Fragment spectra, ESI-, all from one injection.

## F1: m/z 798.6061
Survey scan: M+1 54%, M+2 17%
196.0398 5
279.2303 100
280.2360 29
281.2573 6
339.3275 53 C22H43O2-
340.3289 12
443.2169 2
476.2747 5
798.6044 43 C45H85NO8P- precursor
Result: [M-H]- of PE 40:2, C45H86NO8P; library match, given at the level the spectrum supports. Sum composition; the individual chains are not resolved. Belongs to phosphatidylethanolamine. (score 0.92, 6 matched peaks). It comes off at 5.6 min. CE 20.

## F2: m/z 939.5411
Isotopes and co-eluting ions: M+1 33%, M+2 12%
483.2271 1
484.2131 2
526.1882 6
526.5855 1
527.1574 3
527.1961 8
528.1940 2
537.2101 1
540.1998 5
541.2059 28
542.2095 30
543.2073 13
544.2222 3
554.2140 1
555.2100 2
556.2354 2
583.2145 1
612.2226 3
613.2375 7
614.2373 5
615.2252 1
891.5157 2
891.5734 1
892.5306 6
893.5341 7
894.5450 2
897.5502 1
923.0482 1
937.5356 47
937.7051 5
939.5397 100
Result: Unassigned. It comes off at 5.6 min. CE 20.

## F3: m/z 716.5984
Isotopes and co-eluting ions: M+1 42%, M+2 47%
253.2146 2
265.2197 4
337.3476 4 C23H45O-
383.3616 9
384.3533 5
408.3819 4
426.3977 12 C26H52NO3-
427.3857 3
438.4001 5
536.0887 4
680.6226 100 C42H82NO5- (HCl lost)
680.7591 4
681.6276 45
682.6256 7
686.9314 3
716.5937 35 C42H83ClNO5- precursor
Result: C42H83ClNO5-; most likely C42H83NO5 as [M+Cl]-. No structure assigned. Likely class: Sphingolipids. It comes off at 5.7 min. CE 20.

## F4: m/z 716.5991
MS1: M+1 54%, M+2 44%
265.2217 3
266.2306 4
337.3453 4
382.3653 3
383.3521 14 C24H47O3-
384.3616 5
426.3973 15 C26H52NO3-
438.3964 5 C27H52NO3-
614.5984 3
662.6019 4
680.6220 100 C42H82NO5- (HCl lost)
681.5330 2
681.6275 40
682.6359 11
716.6039 27 C42H83ClNO5- precursor
Result: C42H83ClNO5-; most likely C42H83NO5 as [M+Cl]-. No structure assigned. Likely class: Sphingolipids. It comes off at 5.8 min. CE 20.

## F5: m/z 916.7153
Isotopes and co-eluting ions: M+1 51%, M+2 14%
101.0221 5
143.0376 5
149.0402 4
161.0368 3
161.0455 5 C6H9O5-
178.8537 3
180.0650 4
365.3776 3
436.4006 16
455.4361 7
466.4344 37
467.4180 3
467.4438 3
468.4214 3
468.4543 3
550.3236 4
691.6548 6
708.6213 7
709.6346 3
779.5685 3
847.5834 3
851.2242 5
869.6710 5
870.7026 100 C50H96NO10- (CH2O2 lost)
871.3995 3
871.7100 57
872.2366 4
872.7179 16
873.7081 5
Result: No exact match. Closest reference: HexCer 46:1;O4 ([M+HCOO]- 944.7408), shifted by -28.0313 (-C2H4). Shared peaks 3, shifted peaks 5. That gives C50H97NO10 ([M+HCOO]-). The scaffold is a hypothesis. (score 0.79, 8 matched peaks). It comes off at 5.8 min. CE 20.

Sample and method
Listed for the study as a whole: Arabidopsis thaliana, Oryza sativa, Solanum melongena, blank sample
MS platform: Waters XEVO-G2QTOF
Title: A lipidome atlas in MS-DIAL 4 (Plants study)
